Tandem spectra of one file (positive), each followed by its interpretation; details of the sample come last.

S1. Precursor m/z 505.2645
69.034	3
85.029	3
87.045	4	C4H7O2+
97.029	5	C5H5O2+
115.039	10	C5H7O3+
119.086	17	C9H11+
133.050	10	C5H9O4+
133.101	17	C10H13+
135.117	4
175.148	100	C13H19+
193.159	13	C13H21O+
211.169	10	C13H23O2+
The ion is C24H41O11+. RT = 4.3 min

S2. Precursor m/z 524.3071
60.046	3
65.069	3
69.034	5	C4H5O+
73.029	3
81.070	3	C6H9+
85.029	6	C4H5O2+
87.045	3	C4H7O2+
95.086	7	C7H11+
97.029	10	C5H5O2+
99.081	9
115.039	21	C5H7O3+
121.101	13	C9H13+
133.050	19	C5H9O4+
145.050	4	C6H9O4+
177.164	100	C13H21+
195.175	24	C13H23O+
213.185	52	C13H25O2+
Level 3: C24H42O11 | [M+NH4]+ | CC(O)C=CC1C(C)CC(OC2OC(COC3OCC(O)(CO)C3O)C(O)C(O)C2O)CC1(C)C or isomer. Belongs to Lipids and lipid-like molecules > Prenol lipids. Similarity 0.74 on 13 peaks. RT = 4.4 min

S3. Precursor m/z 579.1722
127.039	26
271.060	39
339.086	39	C19H15O6+
351.086	29
363.086	30
393.097	100
405.096	28
411.107	75	C22H19O8+
423.107	42
429.119	21	C22H21O9+
435.107	26
441.118	34	C23H21O9+
447.106	29
453.117	29
459.124	24
465.118	41	C25H21O9+
471.124	27
483.129	44	C25H23O10+
495.128	24	C26H23O10+
507.128	38	C27H23O10+
525.139	40	C27H25O11+
543.149	28	C27H27O12+
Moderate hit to 5,7-dihydroxy-2-phenyl-6,8-bis[3,4,5-trihydroxy-6-(hydroxymethyl)oxan-2-yl]chromen-4-one, O=c1cc(-c2ccccc2)oc2c(C3OC(CO)C(O)C(O)C3O)c(O)c(C3OC(CO)C(O)C(O)C3O)c(O)c12; C27H30O14 as [M+H]+. The formula is firmer than the structure. (Phenylpropanoids and polyketides > Flavonoids). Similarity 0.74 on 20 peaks. RT = 4.7 min

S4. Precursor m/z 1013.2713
85.029	15	C4H5O2+
107.050	45	C7H7O+
119.049	27	C8H7O+
123.044	26	C7H7O2+
127.039	36	C6H7O3+
139.039	54	C7H7O3+
147.044	16	C9H7O2+
151.039	20	C8H7O3+
163.039	16	C9H7O3+
231.065	36	C13H11O4+
245.044	14	C13H9O5+
245.080	22	C14H13O4+
257.081	47	C15H13O4+
273.076	100	C15H13O5+
275.055	20	C14H11O6+
287.056	21	C15H11O6+
289.071	24	C15H13O6+
291.086	27	C15H15O6+
301.070	18	C16H13O6+
407.076	22	C22H15O8+
409.092	28	C22H17O8+
427.104	17	C22H19O9+
Ion C51H49O22+, likely [M+H]+ of C51H48O22; structure open. Class: Flavonoids. RT = 4.3 min

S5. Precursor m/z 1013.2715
107.049	55	C7H7O+
119.049	32	C8H7O+
123.044	32	C7H7O2+
127.039	38	C6H7O3+
139.039	65	C7H7O3+
147.044	18	C9H7O2+
151.039	23	C8H7O3+
163.039	19	C9H7O3+
231.065	46	C13H11O4+
243.065	17	C14H11O4+
245.044	16	C13H9O5+
245.081	26	C14H13O4+
257.081	52	C15H13O4+
273.076	100	C15H13O5+
275.055	26	C14H11O6+
287.055	20	C15H11O6+
289.071	22	C15H13O6+
291.086	28	C15H15O6+
301.071	23	C16H13O6+
407.076	29	C22H15O8+
409.092	33	C22H17O8+
427.103	21	C22H19O9+
Ion C51H49O22+, likely [M+H]+ of C51H48O22; structure open. Class: Flavonoids. RT = 4.3 min

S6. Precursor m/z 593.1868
321.075	16	C19H13O5+
339.086	23	C19H15O6+
351.086	44	C20H15O6+
363.087	13
369.096	32	C20H17O7+
389.101	14
393.097	64
401.103	16
407.113	15
419.113	67
437.123	100
441.119	11	C23H21O9+
453.118	13
455.133	36	C24H23O9+
461.122	16	C26H21O8+
471.129	24
495.128	32	C26H23O10+
503.134	16	C28H23O9+
513.140	19
521.145	22	C28H25O10+
539.154	64	C28H27O11+
557.164	25	C28H29O12+
Level 3: related to the [M+H]+ ion of a known compound, COc1ccc(-c2cc(=O)c3c(O)c(C4OCC(O)C(O)C4O)c(O)c(C4OC(CO)C(O)C(O)C4O)c3o2)cc1, with +CH2 (+14.0157 Da). Likely C28H32O14, observed as [M+H]+. Suggests one more CH2 (methylated form or homolog). The scaffold is a hypothesis. RT = 4.7 min

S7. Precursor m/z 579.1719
321.076	18	C19H13O5+
339.086	42	C19H15O6+
351.086	30
363.086	27
393.097	100
405.096	24
411.107	77	C22H19O8+
417.096	21
423.107	46
435.107	25
441.118	35	C23H21O9+
447.107	28
453.118	23
459.124	26
465.118	43	C25H21O9+
471.127	29
483.128	41	C25H23O10+
489.118	19
495.128	22	C26H23O10+
507.128	33	C27H23O10+
525.139	35	C27H25O11+
543.150	33	C27H27O12+
[M+H]+ of C27H30O14. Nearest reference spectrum 5,7-dihydroxy-2-phenyl-6,8-bis[3,4,5-trihydroxy-6-(hydroxymethyl)oxan-2-yl]chromen-4-one, O=c1cc(-c2ccccc2)oc2c(C3OC(CO)C(O)C(O)C3O)c(O)c(C3OC(CO)C(O)C(O)C3O)c(O)c12; the fit is partial, so an isomer is as likely. (Phenylpropanoids and polyketides / Flavonoids). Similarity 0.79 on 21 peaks. RT = 4.6 min

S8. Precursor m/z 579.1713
321.075	21	C19H13O5+
339.086	43	C19H15O6+
351.086	29
363.086	29
393.097	100
405.096	26
411.107	81	C22H19O8+
423.107	50
435.107	29
441.118	35	C23H21O9+
447.106	25
453.118	22
459.124	26
465.118	41	C25H21O9+
471.127	35
483.128	49	C25H23O10+
495.129	24	C26H23O10+
507.128	40	C27H23O10+
513.139	22	C26H25O11+
525.138	37	C27H25O11+
543.150	41	C27H27O12+
561.158	22
C27H30O14, [M+H]+: 5,7-dihydroxy-2-phenyl-6,8-bis[3,4,5-trihydroxy-6-(hydroxymethyl)oxan-2-yl]chromen-4-one or an isomer (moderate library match). O=c1cc(-c2ccccc2)oc2c(C3OC(CO)C(O)C(O)C3O)c(O)c(C3OC(CO)C(O)C(O)C3O)c(O)c12. Belongs to Phenylpropanoids and polyketides / Flavonoids. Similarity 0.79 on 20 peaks. RT = 4.7 min

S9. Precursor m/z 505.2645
69.034	3
85.029	3
87.045	6	C4H7O2+
95.086	4
97.029	6	C5H5O2+
115.039	12	C5H7O3+
119.086	16	C9H11+
133.050	11	C5H9O4+
133.101	16	C10H13+
175.148	100	C13H19+
193.159	13	C13H21O+
211.169	10	C13H23O2+
The ion is C24H41O11+. RT = 4.3 min

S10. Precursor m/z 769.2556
71.050	5	C4H7O+
85.029	10	C4H5O2+
129.055	3
311.091	30	C18H15O5+
341.102	100	C19H17O6+
365.102	51	C21H17O6+
389.103	4
395.112	21	C22H19O7+
407.112	20	C23H19O7+
425.123	29	C23H21O8+
443.134	44	C23H23O9+
461.143	7	C23H25O10+
Ion C35H45O19+, likely [M+H]+ of C35H44O19; structure open. Class: Flavonoids. RT = 4.5 min.
Candidates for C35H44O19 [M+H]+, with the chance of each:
- COc1ccc(-c2cc(=O)c3c(O)c(C4OC(CO)C(O)C(O)C4OC4OC(CO)C(O)C(O)C4OC4OC(C)C(O)C(O)C4O)c(OC)cc3o2)cc1 (in silico), p=0.06
- COc1ccc(-c2cc(=O)c3c(O)c(C4OC(CO)C(O)C(OC5OC(CO)C(O)C(O)C5O)C4OC4OC(C)C(O)C(O)C4O)c(OC)cc3o2)cc1 (in silico), p=0.06
- not listed, p=0.88

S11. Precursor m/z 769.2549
71.050	6	C4H7O+
85.029	10	C4H5O2+
129.055	3
311.091	30	C18H15O5+
341.102	100	C19H17O6+
365.102	49	C21H17O6+
395.113	24	C22H19O7+
407.112	23	C23H19O7+
425.122	29	C23H21O8+
443.133	47	C23H23O9+
461.147	6
Ion C35H45O19+, likely [M+H]+ of C35H44O19; structure open. Class: Flavonoids. RT = 4.5 min.
Candidates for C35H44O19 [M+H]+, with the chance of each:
- COc1ccc(-c2cc(=O)c3c(O)c(C4OC(CO)C(O)C(O)C4OC4OC(CO)C(O)C(O)C4OC4OC(C)C(O)C(O)C4O)c(OC)cc3o2)cc1 (in silico), p=0.06
- COc1ccc(-c2cc(=O)c3c(O)c(C4OC(CO)C(O)C(OC5OC(CO)C(O)C(O)C5O)C4OC4OC(C)C(O)C(O)C4O)c(OC)cc3o2)cc1 (in silico), p=0.06
- not listed, p=0.88

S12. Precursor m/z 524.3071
69.034	7
85.029	21	C4H5O2+
87.045	20	C4H7O2+
95.086	4
97.029	28	C5H5O2+
107.086	11
115.039	51	C5H7O3+
121.102	24	C9H13+
133.050	52	C5H9O4+
135.117	6	C10H15+
137.133	9	C10H17+
145.050	10	C6H9O4+
150.076	8	C5H12NO4+
151.117	4
177.164	100	C13H21+
195.174	20	C13H23O+
213.186	5
490.068	5
[M+NH4]+ of C24H42O11; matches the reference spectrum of CC(O)C=CC1C(C)CC(OC2OC(COC3OCC(O)(CO)C3O)C(O)C(O)C2O)CC1(C)C. Regioisomers cannot be ruled out by MS2. Compound class: Lipids and lipid-like molecules > Prenol lipids. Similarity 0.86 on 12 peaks. RT = 4.5 min

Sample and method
Source: Anthurium andraeanum
Acquired on: Orbitrap Fusion
Setting: botanical garden, adult live plants
Material: leaf
Study: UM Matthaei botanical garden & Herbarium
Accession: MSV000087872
